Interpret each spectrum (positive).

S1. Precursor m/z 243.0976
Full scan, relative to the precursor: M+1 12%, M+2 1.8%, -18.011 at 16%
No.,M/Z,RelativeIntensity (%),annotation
1,225.0869,100,C10H13N2O4+ (loss of H2O)
2,86.0600,60,C4H8NO+
3,197.0920,39,C9H13N2O3+ (loss of CH2O2)
4,84.0444,10,C4H6NO+
5,86.0965,9,C5H12N+
6,84.0808,7,C5H10N+
7,201.9559,5,
8,219.9662,5,
9,156.0768,4,
10,60.0445,4,C2H6NO+
11,70.0652,4,
12,129.1021,4,
13,243.0975,4,C10H15N2O5+ (precursor)
14,145.9663,3,
Result: Likely formula C10H14N2O5 ([M+H]+, ion C10H15N2O5+). Likely class: Carboxylic acids and derivatives. tR 66 s. Energy setting: 30.
Structure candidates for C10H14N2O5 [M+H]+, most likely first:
  O=C(O)CCC1NC(=O)C2CC(O)CN2C1=O (in silico) 20%
  something else 80%

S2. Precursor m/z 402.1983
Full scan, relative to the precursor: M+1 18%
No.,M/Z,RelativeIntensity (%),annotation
1,70.0652,100,C4H8N+
2,244.1292,81,C10H18N3O4+
3,169.0971,35,C8H13N2O2+
4,256.1291,30,C11H18N3O4+
5,155.0815,18,C7H11N2O2+
6,301.1511,15,C12H21N4O5+
7,141.1023,14,C7H13N2O+
8,226.1186,12,C10H16N3O3+
9,127.0866,10,C6H11N2O+
10,159.0764,9,C6H11N2O3+
11,274.1402,8,C11H20N3O5+
12,299.1726,6,
13,327.1660,5,C14H23N4O5+ (loss of C2H5NO2)
14,238.1184,5,C11H16N3O3+
Result: Likely formula C16H27N5O7 ([M+H]+, ion C16H28N5O7+). Likely class: Polypeptides. tR 66 s. Energy setting: 30.

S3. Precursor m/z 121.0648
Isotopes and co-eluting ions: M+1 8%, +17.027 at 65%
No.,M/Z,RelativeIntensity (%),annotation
1,121.0647,100,C8H9O+ (precursor)
2,93.0698,15,C7H9+ (loss of CO)
3,103.0542,8,C8H7+ (loss of H2O)
4,91.0542,5,C7H7+ (loss of CH2O)
5,105.0447,2,
6,95.0491,1,C6H7O+ (loss of C2H2)
7,77.0386,1,C6H5+ (loss of C2H4O)
Result: Composition C8H9O+; not identified further. tR 66 s. Energy setting: 30.

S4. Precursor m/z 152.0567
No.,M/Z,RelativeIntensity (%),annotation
1,152.0566,100,C5H6N5O+ (precursor)
2,135.0301,4,C5H3N4O+ (loss of NH3)
3,110.0349,1,C4H4N3O+ (loss of CH2N2)
Result: Composition C5H6N5O+; not identified further. tR 67 s. Energy setting: 30.

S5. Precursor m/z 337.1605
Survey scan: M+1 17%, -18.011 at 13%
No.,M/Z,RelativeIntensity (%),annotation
1,253.1183,100,C12H17N2O4+ (loss of CH8O4)
2,301.1396,20,C13H21N2O6+ (loss of 2 H2O)
3,207.1129,16,C11H15N2O2+
4,175.1073,14,C7H15N2O3+
5,129.1021,12,C6H13N2O+
6,283.1288,8,C13H19N2O5+ (loss of 3 H2O)
7,98.0601,8,C5H8NO+
8,86.0965,7,C5H12N+
9,70.0651,7,C4H8N+
10,140.0705,6,C7H10NO2+
11,72.0811,5,C4H10N+
12,143.1179,5,C7H15N2O+
13,190.0535,5,
14,86.0601,4,C4H8NO+
Result: Likely formula C13H24N2O8 ([M+H]+, ion C13H25N2O8+). tR 68 s. Energy setting: 30.
Structure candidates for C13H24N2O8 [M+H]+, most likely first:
  CC(C)C(NC(=O)CNC(C=O)C(O)C(O)C(O)CO)C(=O)O (in silico) 13%
  something else 87%

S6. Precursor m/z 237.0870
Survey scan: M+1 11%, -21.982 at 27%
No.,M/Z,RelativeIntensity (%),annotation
1,146.0600,100,C9H8NO+ (loss of C2H5NO3)
2,74.0237,5,C2H4NO2+
3,237.0880,4,C11H13N2O4+ (precursor)
4,86.0964,3,
Result: Composition C11H13N2O4+; not identified further. tR 69 s. Energy setting: 30.
Structure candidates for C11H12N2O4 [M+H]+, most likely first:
  3-(3-hydroxy-2-oxo-2,3-dihydro-1H-indol-3-yl)-alanine, NC(CC1(O)C(=O)Nc2ccccc21)C(=O)O 34%
  O=C(O)C(Cc1c[nH]c2ccc(O)cc12)NO 6%
  Formylkynurenine, NC(CC(=O)c1ccccc1NC=O)C(=O)O 4%
  something else 56%

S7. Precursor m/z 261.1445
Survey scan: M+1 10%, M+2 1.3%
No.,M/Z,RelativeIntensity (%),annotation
1,86.0964,100,C5H12N+
2,148.0604,15,C5H10NO4+
Result: Level 2: Leu-Glu | C11H20N2O5 | [M+H]+ | CC(C)CC(N)C(=O)NC(CCC(=O)O)C(=O)O Could also be Isoleucylglutamate (CCC(C)C(N)C(=O)NC(CCC(=O)O)C(=O)O). tR 69 s. Energy setting: 30.

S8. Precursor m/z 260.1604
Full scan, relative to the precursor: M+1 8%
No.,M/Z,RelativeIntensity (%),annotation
1,86.0964,100,C5H12N+
2,143.1179,40,C7H15N2O+
3,84.0808,31,C5H10N+
4,72.0808,23,C4H10N+
5,148.0605,9,C5H10NO4+
6,129.1023,9,C6H13N2O+
7,147.0764,9,C5H11N2O3+
8,147.1129,8,C6H15N2O2+
9,171.1128,8,C8H15N2O2+ (loss of C3H7NO2)
10,157.1336,7,
11,243.1701,5,
12,161.0922,4,C6H13N2O3+ (loss of C5H9NO)
13,130.0499,3,C5H8NO3+
14,69.0700,3,C5H9+
Result: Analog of Leu-Glu (CC(C)CC(N)C(=O)NC(CCC(=O)O)C(=O)O); mass difference -0.9840, +HN -O. So [M+H]+ of C11H21N3O4. The scaffold is a hypothesis. tR 70 s. Energy setting: 30.

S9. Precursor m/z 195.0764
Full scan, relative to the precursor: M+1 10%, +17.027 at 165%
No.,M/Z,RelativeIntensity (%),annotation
1,125.0709,100,C6H9N2O+ (loss of C3H2O2)
2,195.0763,79,C9H11N2O3+ (precursor)
3,153.0658,31,C7H9N2O2+ (loss of C2H2O)
4,86.0964,4,
Result: Composition C9H11N2O3+; not identified further. tR 70 s. Energy setting: 30.

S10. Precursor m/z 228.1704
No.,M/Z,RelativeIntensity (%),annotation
1,211.1440,100,C11H19N2O2+ (loss of NH3)
2,228.1706,45,C11H22N3O2+ (precursor)
3,183.1492,15,C10H19N2O+ (loss of CH3NO)
4,127.0867,15,C6H11N2O+
5,72.0808,13,C4H10N+
6,84.0808,9,C5H10N+
7,84.0444,8,C4H6NO+
8,169.0969,7,C8H13N2O2+ (loss of C3H9N)
9,183.1138,5,
10,129.1019,5,C6H13N2O+ (loss of C5H9NO)
11,186.1235,5,C8H16N3O2+ (loss of C3H6)
12,156.0767,4,C6H10N3O2+ (loss of C5H12)
13,86.0962,4,
14,118.0861,3,
Result: Likely formula C11H21N3O2 ([M+H]+, ion C11H22N3O2+). tR 71 s. Energy setting: 30.
Structure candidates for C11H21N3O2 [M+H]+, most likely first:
  3-(4-aminobutyl)-6-propan-2-ylpiperazine-2,5-dione, CC(C)C1NC(=O)C(CCCCN)NC1=O (in silico) 18%
  something else 82%

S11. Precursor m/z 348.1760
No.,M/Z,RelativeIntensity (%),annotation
1,72.0808,100,C4H10N+
2,136.0616,98,
3,201.1234,88,C9H17N2O3+
4,86.0964,68,C5H12N+
5,231.0974,39,C9H15N2O5+
6,229.1181,30,C10H17N2O4+
7,102.0548,30,C4H8NO2+
8,258.0421,30,
9,215.1390,28,C10H19N2O3+
10,217.0819,22,C8H13N2O5+
11,213.0867,17,C9H13N2O4+
12,129.1020,12,C6H13N2O+
13,120.0656,11,C4H10NO3+
14,212.0361,9,
Result: Likely formula C14H25N3O7 ([M+H]+, ion C14H26N3O7+). Likely class: Polypeptides. tR 72 s. Energy setting: 30.

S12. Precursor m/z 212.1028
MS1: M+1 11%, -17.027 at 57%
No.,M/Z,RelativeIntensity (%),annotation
1,195.0763,100,C9H11N2O3+ (loss of NH3)
2,212.1027,21,C9H14N3O3+ (precursor)
3,125.0709,11,C6H9N2O+ (loss of C3H5NO2)
4,153.0658,8,C7H9N2O2+ (loss of C2H5NO)
Result: Composition C9H14N3O3+; not identified further. Likely class: Carboxylic acids and derivatives. tR 72 s. Energy setting: 30.

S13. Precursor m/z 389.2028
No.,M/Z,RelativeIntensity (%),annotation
1,147.0764,100,C5H11N2O3+
2,86.0964,71,C5H12N+
3,130.0499,50,C5H8NO3+
4,215.1390,46,C10H19N2O3+
5,258.1084,33,C10H16N3O5+
6,241.0817,20,C10H13N2O5+
7,243.1340,13,C11H19N2O4+
8,102.0550,9,C4H8NO2+
9,101.0710,9,C4H9N2O+
10,129.1025,8,C6H13N2O+
11,240.0982,8,C10H14N3O4+
12,84.0446,7,C4H6NO+
13,223.0710,7,
14,84.0806,5,C5H10N+
Result: Likely formula C16H28N4O7 ([M+H]+, ion C16H29N4O7+). tR 72 s. Energy setting: 30.
Structure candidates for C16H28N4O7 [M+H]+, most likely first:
  Leu-Glu-Gln, CC(C)CC(N)C(=O)NC(CCC(=O)O)C(=O)NC(CCC(N)=O)C(=O)O 9%
  Ile-Glu-Gln, CCC(C)C(N)C(=O)NC(CCC(=O)O)C(=O)NC(CCC(N)=O)C(=O)O 6%
  something else 85%

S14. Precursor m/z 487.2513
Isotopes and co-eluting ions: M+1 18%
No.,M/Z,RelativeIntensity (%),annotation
1,101.0709,100,C4H9N2O+
2,189.0870,89,C7H13N2O4+
3,86.0964,46,C5H12N+
4,188.1393,17,C8H18N3O2+
5,225.0868,17,C10H13N2O4+
6,171.1129,16,C8H15N2O2+
7,299.1719,15,C13H23N4O4+
8,84.0445,15,C4H6NO+
9,271.1765,8,C12H23N4O3+
10,299.1340,8,C12H19N4O5+
11,86.0600,8,C4H8NO+
12,300.1187,8,C12H18N3O6+
13,187.1079,8,C8H15N2O3+
14,70.0652,7,C4H8N+
Result: Likely formula C20H34N6O8 ([M+H]+, ion C20H35N6O8+). tR 73 s. Energy setting: 30.

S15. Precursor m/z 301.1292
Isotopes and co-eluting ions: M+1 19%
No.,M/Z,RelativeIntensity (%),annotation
1,301.1295,100,C15H17N4O3+ (precursor)
2,110.0713,34,C5H8N3+
3,273.1347,20,C14H17N4O2+ (loss of CO)
4,228.1130,20,C13H14N3O+ (loss of C2H3NO2)
5,166.0610,16,C7H8N3O2+
6,284.1024,10,C15H14N3O3+ (loss of NH3)
7,136.0757,9,C8H10NO+
8,207.1127,7,C11H15N2O2+ (loss of C4H2N2O)
9,253.1177,7,
10,283.1382,5,
11,84.0808,4,C5H10N+
12,70.0652,4,C4H8N+
13,72.0809,4,C4H10N+
14,129.1024,3,
Result: Composition C15H17N4O3+; not identified further. tR 73 s. Energy setting: 30.
Structure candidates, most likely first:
  YH dipeptide, NC(Cc1ccc(O)cc1)C(=O)NC(Cc1cnc[nH]1)C(=O)O as [M+H-H2O]+ 24%
  histidyltyrosine, NC(Cc1cnc[nH]1)C(=O)NC(Cc1ccc(O)cc1)C(=O)O as [M+H-H2O]+ 5%
  O=C1NC(Cc2cnc[nH]2)C(=O)NC1Cc1ccc(O)cc1 as [M+H]+ (in silico) 3%
  something else 68%

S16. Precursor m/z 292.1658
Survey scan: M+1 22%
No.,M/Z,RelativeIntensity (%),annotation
1,275.1390,100,C15H19N2O3+ (loss of NH3)
2,292.1657,39,C15H22N3O3+ (precursor)
3,84.0809,13,C5H10N+
4,247.1437,13,C14H19N2O2+ (loss of CH3NO)
5,129.1021,10,C6H13N2O+
6,136.0756,9,C8H10NO+
7,85.0396,5,C3H5N2O+
8,70.0650,5,C4H8N+
9,169.0973,5,C8H13N2O2+
10,191.0823,5,C10H11N2O2+
11,86.0963,4,
12,107.0490,4,
13,112.0755,3,
Result: Composition C15H22N3O3+; not identified further. Likely class: Carboxylic acids and derivatives. tR 73 s. Energy setting: 30.

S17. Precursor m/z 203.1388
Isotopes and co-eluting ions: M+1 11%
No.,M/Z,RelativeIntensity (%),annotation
1,86.0964,100,C5H12N+
2,86.0601,4,C4H8NO+
3,84.0808,4,
4,129.1023,4,
Result: Composition C9H19N2O3+; not identified further. Likely class: Carboxylic acids and derivatives. tR 74 s. Energy setting: 30.

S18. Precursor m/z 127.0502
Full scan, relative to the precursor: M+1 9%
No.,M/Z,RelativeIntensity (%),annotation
1,127.0502,100,C5H7N2O2+ (precursor)
2,110.0236,7,C5H4NO2+ (loss of NH3)
3,109.0284,4,
4,99.0440,3,
5,82.0651,3,
6,43.0179,2,C2H3O+ (loss of C3H4N2O)
7,81.0336,2,
8,109.0395,2,C5H5N2O+ (loss of H2O)
9,84.0444,2,C4H6NO+ (loss of HNCO)
10,69.0335,1,C4H5O+ (loss of CH2N2O)
11,81.0698,1,
12,71.0490,1,C4H7O+ (loss of CN2O)
13,85.9456,1,
14,108.9617,1,
Result: Likely formula C5H6N2O2 ([M+H]+, ion C5H7N2O2+). Likely class: Diazines. tR 75 s. Energy setting: 30.
Structure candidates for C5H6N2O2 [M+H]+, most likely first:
  6-methyl-1H-pyrimidine-2,4-dione, Cc1cc(=O)[nH]c(=O)[nH]1 23%
  Thymine, Cc1cnc(O)nc1O 15%
  something else 62%

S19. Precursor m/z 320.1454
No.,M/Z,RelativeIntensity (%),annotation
1,86.0601,100,C4H8NO+
2,70.0652,76,C4H8N+
3,157.0608,69,C6H9N2O3+
4,175.0715,63,C6H11N2O4+
5,72.0808,41,C4H10N+
6,203.0661,40,C7H11N2O5+
7,118.0863,33,C5H12NO2+
8,187.1438,33,C9H19N2O2+
9,143.0816,30,C6H11N2O2+
10,233.1131,21,C9H17N2O5+ (loss of C3H5NO2)
11,84.0809,20,C5H10N+
12,244.1657,20,
13,60.0445,19,C2H6NO+
14,129.1023,17,C6H13N2O+
Result: Likely formula C12H21N3O7 ([M+H]+, ion C12H22N3O7+). tR 75 s. Energy setting: 30.
Structure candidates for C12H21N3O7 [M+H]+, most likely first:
  Ser-Asp-Val, CC(C)C(NC(=O)C(CC(=O)O)NC(=O)C(N)CO)C(=O)O 34%
  something else 66%

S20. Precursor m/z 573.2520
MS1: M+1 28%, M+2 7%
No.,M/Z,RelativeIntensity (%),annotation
1,217.1182,100,C9H17N2O4+
2,387.1875,76,C16H27N4O7+
3,171.0764,21,C7H11N2O3+
4,274.1397,18,C11H20N3O5+
5,70.0652,16,C4H8N+
6,86.0601,9,C4H8NO+
7,256.1290,8,C11H18N3O4+
8,369.1769,8,C16H25N4O6+
9,268.1288,8,C12H18N3O4+
10,187.0711,5,C7H11N2O4+
11,155.0811,5,C7H11N2O2+
12,159.0766,5,C6H11N2O3+
13,199.1080,4,C9H15N2O3+
14,155.1178,3,
Result: Likely formula C23H36N6O11 ([M+H]+, ion C23H37N6O11+). Likely class: Carboxylic acids and derivatives. tR 76 s. Energy setting: 30.
Structure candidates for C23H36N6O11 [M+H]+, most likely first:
  CC(O)C(NC(=O)C1CCCN1C(=O)CNC(=O)C1CC(O)CN1C(=O)C(CCC(=O)O)NC(=O)CN)C(=O)O (in silico) 17%
  something else 83%

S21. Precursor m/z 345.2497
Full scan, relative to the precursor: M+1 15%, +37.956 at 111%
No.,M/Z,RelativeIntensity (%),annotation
1,129.1023,100,C6H13N2O+
2,84.0808,43,C5H10N+
3,183.1493,12,C10H19N2O+
4,228.1705,10,C11H22N3O2+
5,101.1074,9,C5H13N2+
6,72.0808,9,C4H10N+
7,345.2474,7,C16H33N4O4+ (precursor)
8,187.1077,6,C8H15N2O3+
9,70.0651,5,C4H8N+
10,210.1606,4,C11H20N3O+
11,86.0965,4,C5H12N+
12,217.1546,4,
Result: Likely formula C16H32N4O4 ([M+H]+, ion C16H33N4O4+). Likely class: Polypeptides. tR 77 s. Energy setting: 30.
Structure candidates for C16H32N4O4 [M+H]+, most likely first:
  Lys-Val-Val, CC(C)C(NC(=O)C(NC(=O)C(N)CCCCN)C(C)C)C(=O)O 44%
  something else 56%

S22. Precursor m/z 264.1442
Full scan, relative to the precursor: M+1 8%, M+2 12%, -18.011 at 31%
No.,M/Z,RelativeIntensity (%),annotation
1,228.1230,100,C11H18NO4+ (loss of 2 H2O)
2,200.1281,97,C10H18NO3+ (loss of CH2O2 + H2O)
3,246.1335,75,C11H20NO5+ (loss of H2O)
4,86.0964,35,C5H12N+
5,218.1386,27,C10H20NO4+ (loss of CH2O2)
6,129.1023,24,
7,131.0578,15,
8,72.0808,15,C4H10N+
9,182.1176,14,C10H16NO2+ (loss of CH6O4)
10,70.0651,14,C4H8N+
11,60.0444,12,C2H6NO+
12,241.0675,10,
13,132.1024,8,C6H14NO2+
14,244.1655,7,
Result: Likely formula C11H21NO6 ([M+H]+, ion C11H22NO6+). Likely class: Carboxylic acids and derivatives. tR 77 s. Energy setting: 30.
Structure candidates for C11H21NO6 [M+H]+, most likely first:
  CC(C)CC(NCC(=O)C(O)C(O)CO)C(=O)O 42%
  CC(C)CC(NCC1(O)OCC(O)C1O)C(=O)O (in silico) 6%
  CCC(C)C(NCC(=O)C(O)C(O)CO)C(=O)O 4%
  something else 48%

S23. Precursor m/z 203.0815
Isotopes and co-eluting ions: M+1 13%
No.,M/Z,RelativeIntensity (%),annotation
1,203.0815,100,C11H11N2O2+ (precursor)
2,157.0761,70,C10H9N2+ (loss of CH2O2)
3,86.0965,8,
4,130.0653,4,C9H8N+ (loss of C2H3NO2)
5,185.0711,4,C11H9N2O+ (loss of H2O)
Result: Composition C11H11N2O2+; not identified further. tR 79 s. Energy setting: 30.

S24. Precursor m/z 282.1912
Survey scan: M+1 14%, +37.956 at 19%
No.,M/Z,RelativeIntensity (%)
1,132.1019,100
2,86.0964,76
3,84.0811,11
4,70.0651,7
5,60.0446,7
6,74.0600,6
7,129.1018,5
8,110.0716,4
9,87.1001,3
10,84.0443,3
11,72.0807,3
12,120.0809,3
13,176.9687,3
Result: Level 4: C12H28NO6+. tR 80 s. Energy setting: 30.

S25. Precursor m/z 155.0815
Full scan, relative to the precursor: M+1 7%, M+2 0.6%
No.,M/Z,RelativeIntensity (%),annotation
1,155.0815,100,C7H11N2O2+ (precursor)
2,127.0866,8,C6H11N2O+ (loss of CO)
3,113.9637,8,
4,70.0652,7,C4H8N+ (loss of C3H3NO2)
5,99.0916,1,C5H11N2+ (loss of C2O2)
6,82.0651,1,C5H8N+ (loss of C2H3NO2)
7,72.9372,1,
8,98.0598,1,C5H8NO+ (loss of C2H3NO)
Result: Composition C7H11N2O2+; not identified further. Likely class: Carboxylic acids and derivatives. Possibly formed in the source. tR 81 s. Energy setting: 30.

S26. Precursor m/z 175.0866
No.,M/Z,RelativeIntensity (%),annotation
1,158.0601,100,C10H8NO+ (loss of NH3)
2,72.0808,65,
3,129.1022,59,
4,118.0863,53,
5,175.0871,53,C10H11N2O+ (precursor)
6,132.0444,38,C8H6NO+ (loss of C2H5N)
7,130.0652,37,C9H8N+ (loss of CH3NO)
8,157.0761,28,C10H9N2+ (loss of H2O)
9,116.0706,19,
10,60.0557,17,
11,70.0652,16,C4H8N+
12,133.9269,8,
13,130.0972,8,
14,158.0927,7,
Result: Composition C10H11N2O+; not identified further. Possibly formed in the source. tR 82 s. Energy setting: 30.

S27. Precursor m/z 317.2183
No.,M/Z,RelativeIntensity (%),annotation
1,143.1178,100,C7H15N2O+
2,147.0764,93,C5H11N2O3+
3,84.0808,65,C5H10N+
4,130.0498,47,C5H8NO3+
5,129.1022,45,C6H13N2O+
6,317.2184,24,C14H29N4O4+ (precursor)
7,72.0808,21,C4H10N+
8,171.1126,19,C8H15N2O2+
9,86.0965,18,C5H12N+
10,101.1073,10,C5H13N2+
11,101.0711,8,C4H9N2O+
12,186.1234,7,C8H16N3O2+
13,204.1341,7,C8H18N3O3+
14,84.0444,6,C4H6NO+
Result: Likely formula C14H28N4O4 ([M+H]+, ion C14H29N4O4+). Likely class: Polypeptides. tR 83 s. Energy setting: 30.

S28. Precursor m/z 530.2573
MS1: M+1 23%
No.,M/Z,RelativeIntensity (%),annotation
1,244.1291,100,C10H18N3O4+
2,70.0651,42,C4H8N+
3,155.0814,37,C7H11N2O2+
4,301.1507,36,C12H21N4O5+
5,226.1185,31,C10H16N3O3+
6,169.0971,28,C8H13N2O2+
7,269.1241,19,C11H17N4O4+
8,127.0867,14,C6H11N2O+
9,256.1284,12,C11H18N3O4+
10,212.1031,10,C9H14N3O3+
11,141.1025,9,C7H13N2O+
12,327.1674,8,
13,366.1782,8,
14,437.2150,8,C19H29N6O6+ (loss of C2H7NO3)
Result: Likely formula C21H35N7O9 ([M+H]+, ion C21H36N7O9+). Likely class: Polypeptides. tR 84 s. Energy setting: 30.

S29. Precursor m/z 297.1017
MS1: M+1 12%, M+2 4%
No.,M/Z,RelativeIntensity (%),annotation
1,122.0713,100,C6H8N3+
2,297.1016,67,C12H17N4O3S+ (precursor)
3,269.1066,10,C11H17N4O2S+ (loss of CO)
Result: Composition C12H17N4O3S+; not identified further. Likely class: Diazines. tR 86 s. Energy setting: 30.

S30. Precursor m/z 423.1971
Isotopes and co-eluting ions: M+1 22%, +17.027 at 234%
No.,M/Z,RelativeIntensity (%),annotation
1,339.1551,100,C16H23N2O6+ (loss of CH8O4)
2,387.1761,28,C17H27N2O8+ (loss of 2 H2O)
3,86.0964,23,C5H12N+
4,369.1653,18,C17H25N2O7+ (loss of 3 H2O)
5,230.1389,13,C11H20NO4+
6,164.1073,13,C10H14NO+
7,261.1444,11,C11H21N2O5+
8,226.0701,9,C10H12NO5+
9,196.1329,8,C11H18NO2+
10,148.0607,7,C5H10NO4+
11,70.0651,6,C4H8N+
12,156.0770,5,
13,212.1274,5,C11H18NO3+
14,202.0704,5,C8H12NO5+
Result: Likely formula C17H30N2O10 ([M+H]+, ion C17H31N2O10+). Likely class: Carboxylic acids and derivatives. tR 87 s. Energy setting: 30.
Structure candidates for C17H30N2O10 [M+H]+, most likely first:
  N-Fructosyl isoleucylglutamate, CCC(C)C(NCC1(O)OCC(O)C(O)C1O)C(=O)NC(CCC(=O)O)C(=O)O 14%
  CC(C)CC(NCC(=O)C(O)C(O)C(O)CO)C(=O)NC(CCC(=O)O)C(=O)O (in silico) 10%
  something else 76%

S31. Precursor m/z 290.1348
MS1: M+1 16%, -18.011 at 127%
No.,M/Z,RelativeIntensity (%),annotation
1,72.0808,100,C4H10N+
2,157.1334,80,C8H17N2O+
3,118.0862,74,C5H12NO2+
4,226.1184,64,C10H16N3O3+ (loss of CH2O2 + H2O)
5,86.0964,59,C5H12N+
6,145.0607,58,C5H9N2O3+
7,173.0556,51,C6H9N2O4+
8,129.1022,46,C6H13N2O+
9,175.1076,36,C7H15N2O3+
10,127.0501,34,C5H7N2O2+
11,70.0287,22,C3H4NO+
12,100.0390,10,C4H6NO2+
13,157.0983,9,
14,70.0652,9,C4H8N+
Result: Likely formula C11H19N3O6 ([M+H]+, ion C11H20N3O6+). tR 88 s. Energy setting: 30.
Structure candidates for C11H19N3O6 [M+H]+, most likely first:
  Asp-Gly-Val, CC(C)C(NC(=O)CNC(=O)C(N)CC(=O)O)C(=O)O 14%
  CC(C)C(NC(=O)CNC(=O)CC(N)C(=O)O)C(=O)O (in silico) 4%
  something else 82%

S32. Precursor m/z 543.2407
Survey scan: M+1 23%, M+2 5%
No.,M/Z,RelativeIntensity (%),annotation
1,187.1076,100,C8H15N2O3+
2,357.1770,71,C15H25N4O6+
3,244.1290,20,C10H18N3O4+
4,171.0764,14,C7H11N2O3+
5,70.0652,6,C4H8N+
6,86.0600,6,C4H8NO+
7,268.1289,4,C12H18N3O4+
8,159.0762,4,C6H11N2O3+
9,155.0813,4,
10,187.0719,4,
Result: Likely formula C22H34N6O10 ([M+H]+, ion C22H35N6O10+). tR 89 s. Energy setting: 30.

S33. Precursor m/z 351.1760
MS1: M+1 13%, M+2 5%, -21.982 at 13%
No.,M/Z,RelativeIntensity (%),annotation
1,267.1338,100,C13H19N2O4+ (loss of CH8O4)
2,86.0964,34,C5H12N+
3,315.1550,33,C14H23N2O6+ (loss of 2 H2O)
4,297.1439,28,C14H21N2O5+ (loss of 3 H2O)
5,189.1232,23,C8H17N2O3+
6,230.1388,20,C11H20NO4+
7,333.1655,15,C14H25N2O7+ (loss of H2O)
8,154.0498,13,C7H8NO3+
9,164.1069,13,C10H14NO+
10,189.0883,10,
11,70.0652,10,C4H8N+
12,212.1278,9,C11H18NO3+
13,220.0805,5,
14,202.0715,5,C8H12NO5+
Result: Likely formula C14H26N2O8 ([M+H]+, ion C14H27N2O8+). Likely class: Carboxylic acids and derivatives. tR 90 s. Energy setting: 30.
Structure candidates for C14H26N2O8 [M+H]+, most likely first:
  CC(C)CC(NCC(=O)C(O)C(O)C(O)CO)C(=O)NCC(=O)O (in silico) 10%
  CC(C)CC(NC(C=O)C(O)C(O)C(O)CO)C(=O)NCC(=O)O (in silico) 3%
  something else 87%

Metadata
Sample origin: Lacticaseibacillus casei
Acquired on: Thermo Orbitrap Exploris 120
Material: bacterial cells
Treatment: hydrogen peroxide oxidative stress
Genotype: wild type
Medium: MRS
Time: 2 hours
Dose: 1.5 mM
Method: positive ion mode, reversed phase
Data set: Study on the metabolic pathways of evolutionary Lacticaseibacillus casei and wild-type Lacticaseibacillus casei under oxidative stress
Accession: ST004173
